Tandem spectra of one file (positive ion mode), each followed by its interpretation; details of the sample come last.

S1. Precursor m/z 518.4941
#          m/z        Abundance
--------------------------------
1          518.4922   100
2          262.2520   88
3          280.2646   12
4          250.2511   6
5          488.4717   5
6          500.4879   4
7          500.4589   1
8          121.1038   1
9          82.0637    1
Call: C34H64NO2+; most likely C34H65NO3 as [M+H-H2O]+. No structure assigned. Observed at 6.3 min.
Fragment ions: 250.2511: C17H32N+; 262.2520: C18H32N+; 280.2646: C18H34NO+; 518.4922: precursor

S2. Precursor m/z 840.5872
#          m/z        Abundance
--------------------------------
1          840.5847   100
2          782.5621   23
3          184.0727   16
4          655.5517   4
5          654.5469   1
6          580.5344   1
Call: No annotation. Observed at 6.0 min.

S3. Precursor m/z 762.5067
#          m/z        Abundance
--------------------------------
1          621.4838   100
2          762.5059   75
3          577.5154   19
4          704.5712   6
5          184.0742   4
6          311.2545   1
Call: Fragments are those of a phosphatidylethanolamine. Mass fits PE 38:7, C43H72NO8P, as [M+H]+. Only the total of carbons and double bonds is known. Observed at 5.7 min.

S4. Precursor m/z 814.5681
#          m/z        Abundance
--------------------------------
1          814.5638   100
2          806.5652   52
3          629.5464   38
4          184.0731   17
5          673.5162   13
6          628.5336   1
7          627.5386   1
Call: No annotation. Observed at 6.1 min.

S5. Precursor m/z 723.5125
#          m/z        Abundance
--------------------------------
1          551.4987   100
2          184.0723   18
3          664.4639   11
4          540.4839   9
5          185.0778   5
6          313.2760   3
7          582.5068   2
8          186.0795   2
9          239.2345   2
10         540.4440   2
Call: Best ion formula, uncertain: C38H76O10P+. Observed at 5.7 min.

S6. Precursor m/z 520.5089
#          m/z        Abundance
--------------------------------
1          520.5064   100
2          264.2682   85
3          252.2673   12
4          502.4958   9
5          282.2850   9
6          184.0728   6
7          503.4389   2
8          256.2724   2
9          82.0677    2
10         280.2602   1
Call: Composition C34H66NO2+; not identified further. Class: Sphingolipids. Observed at 5.6 min.
Fragment ions: 252.2673: C17H34N+; 264.2682: C18H34N+; 502.4958: C34H64NO+ (H2O lost); 520.5064: precursor

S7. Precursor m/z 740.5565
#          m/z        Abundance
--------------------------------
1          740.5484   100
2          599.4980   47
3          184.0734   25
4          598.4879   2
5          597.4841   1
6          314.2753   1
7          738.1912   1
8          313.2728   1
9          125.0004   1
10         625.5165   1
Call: Lipid: PC O-34:4 (C42H78NO7P, [M+H]+). Observed at 6.0 min.

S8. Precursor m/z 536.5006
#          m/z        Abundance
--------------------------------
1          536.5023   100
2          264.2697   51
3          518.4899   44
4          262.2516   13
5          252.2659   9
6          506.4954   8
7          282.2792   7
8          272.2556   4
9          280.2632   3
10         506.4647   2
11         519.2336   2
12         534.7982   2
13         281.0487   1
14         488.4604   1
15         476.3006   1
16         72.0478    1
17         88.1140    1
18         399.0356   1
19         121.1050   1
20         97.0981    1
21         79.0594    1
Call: ceramide; Cer 18:1;O2/16:1; C34H65NO3; [M+H]+. Observed at 5.6 min.
Fragment ions: 262.2516: C18H32N+; 264.2697: C18H34N+; 280.2632: C18H34NO+; 282.2792: C18H36NO+; 506.4954: C33H64NO2+ (CH2O lost); 518.4899: C34H64NO2+ (H2O lost); 536.5023: precursor

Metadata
Sample origin: Mus musculus
Enos background: +/+
Genotype: db/m
Health: control
Material: kidney
Dataset: Metabolomics Workbench ST000672 - GNPS - Diabetic Microvascular Plasma/Tissue Comparison (part II)
Tags: Metabolomics Workbench, ST000672, MS analysis
